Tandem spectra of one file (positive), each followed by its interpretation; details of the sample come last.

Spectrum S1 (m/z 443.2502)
[86.097, 0.87] <C5H12N+> / [93.098, 0.04] / [116.071, 0.52] <C5H10NO2+> / [124.164, 0.04] / [127.086, 0.06] <C6H11N2O+> / [168.878, 0.05] / [177.103, 0.07] <C10H13N2O+> / [182.081, 0.07] <C9H12NO3+> / [187.108, 0.87] <C8H15N2O3+> / [201.123, 0.13] <C9H17N2O3+> / [215.103, 0.70] <C9H15N2O4+> / [215.139, 1.00] <C10H19N2O3+> / [229.120, 0.05] / [229.155, 0.26] <C11H21N2O3+> / [287.841, 0.05] / [324.142, 0.04] / [328.186, 0.14] <C15H26N3O5+>
What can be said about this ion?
C20H35N4O7+; most likely C20H34N4O7 as [M+H]+. No structure assigned. Retention time: 2.3 min.

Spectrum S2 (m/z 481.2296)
[80.022, 0.04] / [84.044, 0.09] <C4H6NO+> / [86.097, 0.07] <C5H12N+> / [102.055, 0.12] <C4H8NO2+> / [120.081, 0.44] <C8H10N+> / [130.933, 0.04] / [136.076, 0.38] <C8H10NO+> / [138.092, 0.05] <C8H12NO+> / [156.102, 0.08] <C8H14NO2+> / [166.086, 0.83] <C9H12NO2+> / [175.034, 0.04] / [183.113, 0.41] <C9H15N2O2+> / [201.124, 0.59] <C9H17N2O3+> / [207.113, 0.19] <C11H15N2O2+> / [211.108, 0.14] <C10H15N2O3+> / [229.119, 0.16] <C10H17N2O4+> / [235.108, 0.11] <C12H15N2O3+> / [252.061, 0.34] <C10H10N3O5+> / [253.119, 1.00] <C12H17N2O4+> / [269.127, 0.04] / [298.141, 0.13] <C13H20N3O5+> / [399.206, 0.06] / [406.919, 0.04]
What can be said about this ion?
C22H33N4O8+; most likely C22H32N4O8 as [M+H]+. No structure assigned. Retention time: 2.3 min.
Possible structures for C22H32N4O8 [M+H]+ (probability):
- CC(C)C(NC(=O)C(N)CCC(=O)O)C(=O)NC(CO)C(=O)NC(Cc1ccccc1)C(=O)O (in silico), p=0.19
- something else, p=0.81

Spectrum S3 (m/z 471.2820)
[84.045, 0.03] / [86.097, 0.17] <C5H12N+> / [102.055, 0.03] / [116.071, 0.04] / [183.150, 0.07] <C10H19N2O+> / [197.129, 0.05] <C10H17N2O2+> / [211.145, 0.03] / [215.139, 0.17] <C10H19N2O3+> / [225.124, 0.02] / [227.104, 0.03] / [229.155, 1.00] <C11H21N2O3+> / [230.159, 0.04] / [243.134, 0.11] <C11H19N2O4+> / [340.187, 0.03] / [471.285, 0.05] <C22H39N4O7+ precursor>
What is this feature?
The ion is C22H39N4O7+. Retention time: 2.6 min.

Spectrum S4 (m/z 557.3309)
[86.097, 0.38] <C5H12N+> / [141.102, 0.07] <C7H13N2O+> / [147.110, 0.02] / [155.118, 0.08] <C8H15N2O+> / [183.112, 0.10] <C9H15N2O2+> / [199.108, 0.03] / [200.139, 1.00] <C9H18N3O2+> / [217.119, 0.90] <C9H17N2O4+> / [228.135, 0.69] <C10H18N3O3+> / [229.155, 0.03] / [230.157, 0.04] / [282.182, 0.06] <C14H24N3O3+> / [323.207, 0.03] / [324.190, 0.02] / [330.203, 0.05] <C15H28N3O5+> / [341.219, 0.25] <C16H29N4O4+> / [349.223, 0.02] / [366.907, 0.02] / [509.134, 0.02]
Which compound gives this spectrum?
C25H45N6O8+; most likely C25H44N6O8 as [M+H]+. No structure assigned. Likely class: Polypeptides. Retention time: 2.4 min.

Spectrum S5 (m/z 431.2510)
[84.081, 0.03] / [86.097, 1.00] <C5H12N+> / [88.040, 0.04] / [116.071, 0.04] / [132.102, 0.17] <C6H14NO2+> / [141.102, 0.06] <C7H13N2O+> / [143.118, 0.06] <C7H15N2O+> / [157.134, 0.97] <C8H17N2O+> / [166.087, 0.04] <C9H12NO2+> / [169.097, 0.03] / [185.128, 0.27] <C9H17N2O2+> / [189.123, 0.09] <C8H17N2O3+> / [197.128, 0.06] <C10H17N2O2+> / [201.123, 0.39] <C9H17N2O3+> / [210.092, 0.03] / [212.092, 0.06] <C10H14NO4+> / [215.139, 0.17] <C10H19N2O3+> / [229.119, 0.12] <C10H17N2O4+> / [247.130, 0.41] <C10H19N2O5+> / [300.156, 0.17] <C13H22N3O5+> / [431.253, 0.03] <C19H35N4O7+ precursor>
Which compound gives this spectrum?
C19H35N4O7+; most likely C19H34N4O7 as [M+H]+. No structure assigned. Likely class: Polypeptides. Retention time: 2.4 min.

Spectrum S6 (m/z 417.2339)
[75.055, 0.04] <C2H7N2O+> / [82.877, 0.03] / [84.081, 0.04] <C5H10N+> / [86.097, 0.85] <C5H12N+> / [88.040, 0.06] <C3H6NO2+> / [102.054, 0.03] / [129.102, 0.05] <C6H13N2O+> / [132.102, 0.20] <C6H14NO2+> / [138.091, 0.04] <C8H12NO+> / [141.102, 0.11] <C7H13N2O+> / [143.118, 0.95] <C7H15N2O+> / [157.134, 0.04] / [166.087, 0.04] / [171.113, 0.21] <C8H15N2O2+> / [183.114, 0.11] <C9H15N2O2+> / [184.098, 0.05] <C9H14NO3+> / [185.129, 0.04] <C9H17N2O2+> / [187.107, 0.07] <C8H15N2O3+> / [187.144, 0.05] <C9H19N2O2+> / [189.123, 0.21] <C8H17N2O3+> / [201.124, 1.00] <C9H17N2O3+> / [211.109, 0.03] / [212.091, 0.06] <C10H14NO4+> / [229.119, 0.34] <C10H17N2O4+> / [247.129, 0.34] <C10H19N2O5+> / [251.928, 0.03] / [286.141, 0.24] <C12H20N3O5+> / [399.224, 0.05] <C18H31N4O6+ (loss of H2O)>
Best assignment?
C18H33N4O7+; most likely C18H32N4O7 as [M+H]+. No structure assigned. Likely class: Polypeptides. Retention time: 2.5 min.

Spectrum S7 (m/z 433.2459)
[76.052, 0.02] / [86.097, 0.26] <C5H12N+> / [98.060, 0.05] <C5H8NO+> / [120.081, 0.09] <C8H10N+> / [127.087, 0.14] <C6H11N2O+> / [155.082, 0.52] <C7H11N2O2+> / [166.086, 0.10] <C9H12NO2+> / [173.093, 0.05] <C7H13N2O3+> / [183.150, 0.23] <C10H19N2O+> / [211.145, 0.16] <C11H19N2O2+> / [213.204, 0.03] / [223.109, 0.15] <C11H15N2O3+> / [268.167, 0.03] / [320.161, 1.00] <C16H22N3O4+> / [433.246, 0.43] <C22H33N4O5+ precursor>
Identity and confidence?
C22H33N4O5+; most likely C22H32N4O5 as [M+H]+. No structure assigned. Likely class: Polypeptides. Retention time: 2.6 min.

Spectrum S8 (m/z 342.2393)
[86.097, 0.15] <C5H12N+> / [183.149, 0.10] <C10H19N2O+> / [211.144, 0.10] <C11H19N2O2+> / [229.155, 1.00] <C11H21N2O3+> / [342.239, 0.14] <C17H32N3O4+ precursor>
Annotation?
[M+H]+ of diprotin A (C17H31N3O4); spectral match. C(=O)(NC(C(=O)O)C(C)CC)C1CCCN1C(=O)C(N)C(C)CC A positional isomer or stereoisomer could give the same spectrum. Retention time: 2.3 min.

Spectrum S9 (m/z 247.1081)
[118.065, 0.02] <C8H8N+> / [130.065, 0.29] <C9H8N+ indolylmethyl (quinolinium)> / [132.081, 0.09] <C9H10N+> / [144.081, 0.05] <C10H10N+> / [146.060, 0.23] <C9H8NO+> / [159.092, 0.91] <C10H11N2+ tryptophan immonium> / [160.076, 0.04] <C10H10NO+ (loss of C3H5NO2)> / [169.076, 0.03] <C11H9N2+ (loss of C2H6O3)> / [170.060, 0.11] <C11H8NO+ (loss of C2H7NO2)> / [183.092, 0.03] <C12H11N2+ (loss of CH2O2 + H2O)> / [184.076, 0.03] <C12H10NO+ (loss of CH5NO2)> / [187.087, 0.13] <C11H11N2O+ (loss of C2H4O2)> / [188.071, 1.00] <C11H10NO2+ (loss of C2H5NO)> / [201.102, 0.67] <C12H13N2O+ (loss of CH2O2)> / [205.097, 0.18] <C11H13N2O2+ (loss of C2H2O)> / [229.097, 0.05] <C13H13N2O2+ (loss of H2O)> / [247.109, 0.04] <C13H15N2O3+ precursor>
Which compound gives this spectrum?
C13H14N2O3, seen as [M+H]+. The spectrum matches N-Acetyltryptophan, c1[nH]c2ccccc2c1CC(NC(C)=O)C(=O)O (MSI level 2). Class: Organic acids and derivatives / Carboxylic acids and derivatives. Retention time: 2.5 min.

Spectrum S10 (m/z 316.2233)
[84.045, 0.04] <C4H6NO+> / [84.081, 0.04] <C5H10N+> / [86.097, 1.00] <C5H12N+> / [129.102, 0.06] <C6H13N2O+> / [132.102, 0.10] <C6H14NO2+> / [149.060, 0.04] / [150.063, 0.04] / [157.134, 0.89] <C8H17N2O+> / [185.129, 0.35] <C9H17N2O2+> / [203.139, 0.06] <C9H19N2O3+> / [245.186, 0.03]
Best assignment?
C15H30N3O4+; most likely C15H29N3O4 as [M+H]+. No structure assigned. Retention time: 2.4 min.
Possible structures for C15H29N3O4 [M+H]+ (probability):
- Ala-Ile-Ile, CCC(C)C(NC(=O)C(NC(=O)C(C)N)C(C)CC)C(=O)O, p=0.08
- Ala-Ile-Leu, CCC(C)C(NC(=O)C(C)N)C(=O)NC(CC(C)C)C(=O)O, p=0.06
- Ala-Leu-Ile, CCC(C)C(NC(=O)C(CC(C)C)NC(=O)C(C)N)C(=O)O, p=0.05
- Ala-Leu-Leu, CC(C)CC(NC(=O)C(CC(C)C)NC(=O)C(C)N)C(=O)O, p=0.03
- something else, p=0.78

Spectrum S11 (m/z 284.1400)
[86.097, 0.03] / [130.065, 1.00] <C9H8N+ indolylmethyl (quinolinium)> / [132.081, 0.06] <C9H10N+> / [159.092, 0.03] <C10H11N2+ tryptophan immonium> / [170.060, 0.11] <C11H8NO+> / [284.140, 0.22] <C16H18N3O2+ precursor>
What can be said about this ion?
[M+H]+ of cyclo(L-Trp-L-Pro) (C16H17N3O2); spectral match. O=C1NC(Cc2c[nH]c3ccccc23)C(=O)N2CCCC12. Retention time: 2.6 min.

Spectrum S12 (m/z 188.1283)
[84.081, 0.03] / [93.070, 0.03] / [97.101, 0.02] / [107.086, 0.04] <C8H11+ (loss of CH7NO3)> / [111.081, 0.11] <C7H11O+ (loss of C2H7NO2)> / [118.086, 1.00] <C5H12NO2+ (loss of C4H6O)> / [125.096, 0.10] <C8H13O+ (loss of CH5NO2)> / [142.123, 0.52] <C8H16NO+ (loss of CH2O2)> / [153.091, 0.06] <C9H13O2+ (loss of H2O + NH3)> / [170.118, 0.12] <C9H16NO2+ (loss of H2O)> / [188.128, 0.03] <C9H18NO3+ precursor>
Identity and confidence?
C9H18NO3+; most likely C9H17NO3 as [M+H]+. No structure assigned. Likely class: Carboxylic acids and derivatives. Retention time: 2.2 min.

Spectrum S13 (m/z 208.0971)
[84.960, 0.05] / [120.081, 1.00] <C8H10N+ phenylalanine immonium> / [162.091, 0.12] <C10H12NO+ (loss of CH2O2)> / [166.086, 0.26] <C9H12NO2+ (loss of C2H2O)>
Best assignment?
N-acetylphenylalanine, C11H13NO3, [M+H]+, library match (level 2). SMILES CC(=O)NC(Cc1ccccc1)C(=O)O. (Carboxylic acids and derivatives). Retention time: 2.3 min.

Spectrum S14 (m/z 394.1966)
[84.045, 0.09] <C4H6NO+> / [84.081, 0.03] / [86.097, 0.20] <C5H12N+> / [102.055, 0.34] <C4H8NO2+> / [115.096, 0.03] / [120.081, 0.33] <C8H10N+> / [136.076, 0.05] <C8H10NO+> / [166.086, 0.28] <C9H12NO2+> / [173.129, 0.11] <C8H17N2O2+> / [177.102, 0.03] / [183.113, 0.12] <C9H15N2O2+> / [201.123, 1.00] <C9H17N2O3+> / [229.118, 0.72] <C10H17N2O4+> / [231.114, 0.20] <C13H15N2O2+> / [231.981, 0.03] / [235.107, 0.03] / [277.118, 0.32] <C14H17N2O4+> / [281.115, 0.05] / [281.148, 0.03] / [295.129, 0.05] <C14H19N2O5+ (loss of C5H9NO)>
Identity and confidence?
[M+H]+ of C19H27N3O6: Glu-Val-Phe, CC(C)C(NC(=O)C(N)CCC(=O)O)C(=O)NC(Cc1ccccc1)C(=O)O, or an isomer much like it. Retention time: 2.3 min.
Possible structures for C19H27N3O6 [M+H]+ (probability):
- Glu-Val-Phe, CC(C)C(NC(=O)C(N)CCC(=O)O)C(=O)NC(Cc1ccccc1)C(=O)O, p=0.07
- Val-Glu-Phe, CC(C)C(N)C(=O)NC(CCC(=O)O)C(=O)NC(Cc1ccccc1)C(=O)O, p=0.03
- something else, p=0.90

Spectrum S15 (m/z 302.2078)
[84.081, 0.03] / [86.097, 1.00] <C5H12N+> / [129.102, 0.03] / [132.102, 0.13] <C6H14NO2+> / [143.118, 0.26] <C7H15N2O+> / [171.113, 0.14] <C8H15N2O2+> / [189.123, 0.16] <C8H17N2O3+> / [237.909, 0.02] / [302.206, 0.03] <C14H28N3O4+ precursor>
Identity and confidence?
C14H28N3O4+; most likely C14H27N3O4 as [M+H]+. No structure assigned. Retention time: 2.3 min.
Possible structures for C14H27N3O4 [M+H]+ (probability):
- Gly-Ile-Ile, CCC(C)C(NC(=O)C(NC(=O)CN)C(C)CC)C(=O)O, p=0.17
- Gly-Leu-Ile, CCC(C)C(NC(=O)C(CC(C)C)NC(=O)CN)C(=O)O, p=0.05
- Gly-Ile-Leu, CCC(C)C(NC(=O)CN)C(=O)NC(CC(C)C)C(=O)O, p=0.04
- something else, p=0.74

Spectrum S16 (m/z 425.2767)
[83.996, 0.03] / [86.097, 0.50] <C5H12N+> / [91.018, 0.04] / [116.071, 0.46] <C5H10NO2+> / [120.081, 0.08] <C8H10N+> / [126.055, 0.05] <C6H8NO2+> / [146.005, 0.04] / [146.064, 0.04] / [166.087, 0.05] <C9H12NO2+> / [167.081, 0.07] <C8H11N2O2+> / [169.134, 0.65] <C9H17N2O+> / [170.045, 0.04] / [174.075, 0.04] / [175.956, 0.03] / [183.149, 0.69] <C10H19N2O+> / [197.129, 0.99] <C10H17N2O2+> / [211.145, 0.55] <C11H19N2O2+> / [215.139, 1.00] <C10H19N2O3+> / [220.935, 0.04] / [227.209, 0.04] / [229.155, 0.18] <C11H21N2O3+> / [310.213, 0.42] <C16H28N3O3+> / [326.208, 0.13] <C16H28N3O4+ (loss of C5H9NO)> / [398.676, 0.05] / [425.277, 0.46] <C21H37N4O5+ precursor>
Annotation?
C21H37N4O5+; most likely C21H36N4O5 as [M+H]+. No structure assigned. Retention time: 2.4 min.
Possible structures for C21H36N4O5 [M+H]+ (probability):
- CC(C)CC(N)C(=O)N1CCCC1C(=O)NC(C(=O)N1CCCC1C(=O)O)C(C)C (in silico), p=0.14
- CCC(C)C(N)C(=O)N1CCCC1C(=O)NC(C(=O)N1CCCC1C(=O)O)C(C)C (in silico), p=0.04
- something else, p=0.82

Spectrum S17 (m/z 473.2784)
[86.097, 0.21] <C5H12N+> / [116.070, 0.02] / [120.081, 0.02] / [166.086, 0.02] / [183.149, 0.22] <C10H19N2O+> / [201.123, 0.06] <C9H17N2O3+> / [211.145, 0.09] <C11H19N2O2+> / [217.134, 0.03] / [229.118, 0.06] <C10H17N2O4+> / [245.186, 0.03] / [263.139, 1.00] <C14H19N2O3+>
What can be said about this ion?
C25H37N4O5+; most likely C25H36N4O5 as [M+H]+. No structure assigned. Retention time: 2.8 min.
Possible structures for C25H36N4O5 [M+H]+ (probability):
- CCC(C)C(NC(=O)C1CCCN1)C(=O)N1CCCC1C(=O)NC(Cc1ccccc1)C(=O)O (in silico), p=0.14
- CC(C)CC(NC(=O)C1CCCN1)C(=O)N1CCCC1C(=O)NC(Cc1ccccc1)C(=O)O (in silico), p=0.04
- something else, p=0.82

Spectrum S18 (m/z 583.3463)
[86.097, 1.00] <C5H12N+> / [157.097, 0.22] <C7H13N2O2+> / [173.092, 0.40] <C7H13N2O3+> / [183.150, 0.17] <C10H19N2O+> / [185.092, 0.38] <C8H13N2O3+> / [211.145, 0.13] <C11H19N2O2+> / [250.156, 0.02] / [252.171, 0.03] / [280.166, 0.18] <C14H22N3O3+> / [286.177, 0.09] <C13H24N3O4+> / [298.142, 0.04] / [298.177, 0.70] <C14H24N3O4+> / [324.229, 0.04] / [383.265, 0.16] / [393.250, 0.04] / [411.261, 0.48] <C20H35N4O5+> / [583.341, 0.07] <C27H47N6O8+ precursor>
Annotation?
C27H47N6O8+; most likely C27H46N6O8 as [M+H]+. No structure assigned. Likely class: Polypeptides. Retention time: 2.4 min.

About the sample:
Sample origin: Bacillus subtilis
MS platform: Q Exactive
Project: Bacillus-Fungus interaction IV
Accession: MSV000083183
